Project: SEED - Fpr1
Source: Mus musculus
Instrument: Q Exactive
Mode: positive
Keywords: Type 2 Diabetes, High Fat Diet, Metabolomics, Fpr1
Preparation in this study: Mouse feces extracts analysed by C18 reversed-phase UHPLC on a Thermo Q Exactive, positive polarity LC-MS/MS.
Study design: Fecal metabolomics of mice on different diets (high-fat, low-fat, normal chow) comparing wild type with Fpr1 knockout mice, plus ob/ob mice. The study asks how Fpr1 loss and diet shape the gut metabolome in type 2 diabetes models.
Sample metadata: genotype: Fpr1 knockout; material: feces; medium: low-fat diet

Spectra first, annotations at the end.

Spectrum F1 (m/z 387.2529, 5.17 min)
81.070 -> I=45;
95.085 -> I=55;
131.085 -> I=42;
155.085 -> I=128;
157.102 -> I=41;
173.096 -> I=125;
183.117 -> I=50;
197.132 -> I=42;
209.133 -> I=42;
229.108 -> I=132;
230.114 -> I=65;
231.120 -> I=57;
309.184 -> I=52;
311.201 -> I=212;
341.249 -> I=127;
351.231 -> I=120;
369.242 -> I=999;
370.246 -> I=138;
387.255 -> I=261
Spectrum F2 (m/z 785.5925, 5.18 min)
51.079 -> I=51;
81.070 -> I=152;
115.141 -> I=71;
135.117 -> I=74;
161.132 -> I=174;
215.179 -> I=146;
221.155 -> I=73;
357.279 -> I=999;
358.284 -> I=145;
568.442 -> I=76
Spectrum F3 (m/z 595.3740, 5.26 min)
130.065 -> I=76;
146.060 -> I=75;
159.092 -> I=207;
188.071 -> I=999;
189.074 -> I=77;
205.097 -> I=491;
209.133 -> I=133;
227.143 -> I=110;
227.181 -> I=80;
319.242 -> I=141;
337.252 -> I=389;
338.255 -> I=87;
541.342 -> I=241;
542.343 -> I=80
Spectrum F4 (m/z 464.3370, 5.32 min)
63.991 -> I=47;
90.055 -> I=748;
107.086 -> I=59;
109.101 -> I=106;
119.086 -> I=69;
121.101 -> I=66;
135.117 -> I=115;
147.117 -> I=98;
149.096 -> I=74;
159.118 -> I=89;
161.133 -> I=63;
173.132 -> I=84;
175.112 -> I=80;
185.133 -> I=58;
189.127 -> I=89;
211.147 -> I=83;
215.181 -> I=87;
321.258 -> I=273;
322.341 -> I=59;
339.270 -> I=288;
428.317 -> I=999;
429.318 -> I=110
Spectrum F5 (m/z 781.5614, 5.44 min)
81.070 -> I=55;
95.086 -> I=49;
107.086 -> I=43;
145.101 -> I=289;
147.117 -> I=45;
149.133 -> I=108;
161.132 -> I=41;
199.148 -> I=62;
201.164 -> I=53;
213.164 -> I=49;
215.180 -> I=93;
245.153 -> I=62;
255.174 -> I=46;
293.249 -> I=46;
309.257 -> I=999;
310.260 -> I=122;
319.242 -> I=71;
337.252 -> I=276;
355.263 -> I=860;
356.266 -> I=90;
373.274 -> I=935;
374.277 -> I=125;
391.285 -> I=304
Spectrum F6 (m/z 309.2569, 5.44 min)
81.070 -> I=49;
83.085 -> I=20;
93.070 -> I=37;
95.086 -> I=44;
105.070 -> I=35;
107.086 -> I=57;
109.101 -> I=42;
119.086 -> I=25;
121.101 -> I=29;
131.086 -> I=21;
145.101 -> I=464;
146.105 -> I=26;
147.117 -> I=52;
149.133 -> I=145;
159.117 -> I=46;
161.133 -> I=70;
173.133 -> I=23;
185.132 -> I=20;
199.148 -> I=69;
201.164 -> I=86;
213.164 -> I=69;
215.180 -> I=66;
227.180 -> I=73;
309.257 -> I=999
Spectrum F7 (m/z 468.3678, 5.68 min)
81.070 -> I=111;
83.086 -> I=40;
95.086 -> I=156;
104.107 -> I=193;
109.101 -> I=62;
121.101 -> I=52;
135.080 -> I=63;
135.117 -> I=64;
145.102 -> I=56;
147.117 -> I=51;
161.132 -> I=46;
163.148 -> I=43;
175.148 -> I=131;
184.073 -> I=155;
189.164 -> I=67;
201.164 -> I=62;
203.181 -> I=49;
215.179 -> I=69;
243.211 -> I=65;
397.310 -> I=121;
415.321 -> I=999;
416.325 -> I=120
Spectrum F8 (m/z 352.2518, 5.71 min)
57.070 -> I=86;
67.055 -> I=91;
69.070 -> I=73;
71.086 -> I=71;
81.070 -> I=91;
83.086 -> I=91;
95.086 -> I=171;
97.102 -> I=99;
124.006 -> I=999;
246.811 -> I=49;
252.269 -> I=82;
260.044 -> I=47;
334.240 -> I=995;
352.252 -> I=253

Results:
F1 (387.2529): Ion formula C24H35O4+; adduct and structure open.
Assigned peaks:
387.255 = precursor
369.242 = C24H33O3+
351.231 = C24H31O2+
311.201 = C21H27O2+
309.184 = C21H25O2+
209.133 = C16H17+
197.132 = C15H17+
183.117 = C14H15+
173.096 = C12H13O+
157.102 = C12H13+
155.085 = C12H11+
131.085 = C10H11+
95.085 = C7H11+
81.070 = C6H9+
F2 (785.5925): Ion formula C48H81O8+; adduct and structure open.
Assigned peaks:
357.279 = C24H37O2+
215.179 = C16H23+
161.132 = C12H17+
135.117 = C10H15+
81.070 = C6H9+
Chance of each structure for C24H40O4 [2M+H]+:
Hyodeoxycholic acid, CC(CCC(=O)O)C1CCC2C3CC(O)C4CC(O)CCC4(C)C3CCC12C: 0.30
Deoxycholic acid, CC(CCC(=O)O)C1CCC2C3CCC4CC(O)CCC4(C)C3CC(O)C12C: 0.09
1beta,3alpha-Dihydroxy-5beta-cholan-24-oic Acid, CC(CCC(=O)O)C1CCC2C3CCC4CC(O)CC(O)C4(C)C3CCC12C: 0.06
CC(CCC(=O)O)C1CCC2C3CCC4CC(O)CCC4(C)C3C(O)CC12C: 0.06
ChenoDeoxyCholic acid, CC(CCC(=O)O)C1CCC2C3C(O)CC4CC(O)CCC4(C)C3CCC12C: 0.05
none of these: 0.44
F3 (595.3740): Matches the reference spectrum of Trp-CA. Formula C35H50N2O6, ion [M+H]+, structure CC(CCC(=O)NC(Cc1c[nH]c2ccccc12)C(=O)O)C1CCC2C3C(O)CC4CC(O)CCC4(C)C3CC(O)C12C.
Assigned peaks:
541.342 = C35H45N2O3+
337.252 = C24H33O+
319.242 = C24H31+
227.143 = C16H19O+
209.133 = C16H17+
205.097 = C11H13N2O2+
188.071 = C11H10NO2+
159.092 = C10H11N2+ tryptophan immonium
146.060 = C9H8NO+
130.065 = C9H8N+ indolylmethyl (quinolinium)
F4 (464.3370): Level 3: C27H45NO5 | [M+H]+ | Ala-DCA or isomer | CC(NC(=O)CCC(C)C1CCC2C3CCC4CC(O)CCC4(C)C3CC(O)C12C)C(=O)O The spectrum does not separate it from Alanine conjugated chenodeoxycholic acid (CC(NC(=O)CCC(C)C1CCC2C3C(O)CC4CC(O)CCC4(C)C3CCC12C)C(=O)O).
Assigned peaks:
428.317 = C27H42NO3+
321.258 = C24H33+
211.147 = C16H19+
185.133 = C14H17+
173.132 = C13H17+
161.133 = C12H17+
147.117 = C11H15+
135.117 = C10H15+
121.101 = C9H13+
119.086 = C9H11+
109.101 = C8H13+
107.086 = C8H11+
90.055 = C3H8NO2+
F5 (781.5614): Ion formula C48H77O8+; adduct and structure open. Class: Steroids and steroid derivatives.
Assigned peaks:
391.285 = C24H39O4+
373.274 = C24H37O3+
355.263 = C24H35O2+
337.252 = C24H33O+
319.242 = C24H31+
309.257 = C23H33+
255.174 = C18H23O+
245.153 = C16H21O2+
215.180 = C16H23+
213.164 = C16H21+
201.164 = C15H21+
199.148 = C15H19+
161.132 = C12H17+
149.133 = C11H17+
147.117 = C11H15+
145.101 = C11H13+
107.086 = C8H11+
95.086 = C7H11+
81.070 = C6H9+
F6 (309.2569): Ion formula C23H33+; adduct and structure open. Possibly formed in the source.
Assigned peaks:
309.257 = precursor
227.180 = C17H23+
215.180 = C16H23+
213.164 = C16H21+
201.164 = C15H21+
199.148 = C15H19+
185.132 = C14H17+
173.133 = C13H17+
161.133 = C12H17+
159.117 = C12H15+
149.133 = C11H17+
147.117 = C11H15+
145.101 = C11H13+
131.086 = C10H11+
121.101 = C9H13+
119.086 = C9H11+
109.101 = C8H13+
107.086 = C8H11+
105.070 = C8H9+
95.086 = C7H11+
93.070 = C7H9+
83.085 = C6H11+
81.070 = C6H9+
F7 (468.3678): Ion formula C27H50NO5+; adduct and structure open. Class: Steroids and steroid derivatives.
Assigned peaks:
415.321 = C27H43O3+
397.310 = C27H41O2+
243.211 = C18H27+
215.179 = C16H23+
201.164 = C15H21+
189.164 = C14H21+
184.073 = C9H12O4+•
175.148 = C13H19+
163.148 = C12H19+
161.132 = C12H17+
147.117 = C11H15+
145.102 = C11H13+
135.117 = C10H15+
135.080 = C9H11O+
121.101 = C9H13+
109.101 = C8H13+
95.086 = C7H11+
83.086 = C6H11+
81.070 = C6H9+
F8 (352.2518): C17H38NO4S+; most likely C17H37NO4S as [M+H]+. No structure assigned. Class: Organic sulfonic acids and derivatives.
Assigned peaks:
352.252 = precursor
334.240 = C17H36NO3S+
252.269 = C17H34N+
124.006 = C2H6NO3S+
97.102 = C7H13+
95.086 = C7H11+
83.086 = C6H11+
81.070 = C6H9+
71.086 = C5H11+
69.070 = C5H9+
67.055 = C5H7+
57.070 = C4H9+
Chance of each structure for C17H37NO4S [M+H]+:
Capnine, CC(C)CCCCCCCCCCCC(O)C(N)CS(=O)(=O)O: 0.30
CCCCCCCCCCCCCCC(O)C(N)CS(=O)(=O)O (in silico): 0.08
none of these: 0.62
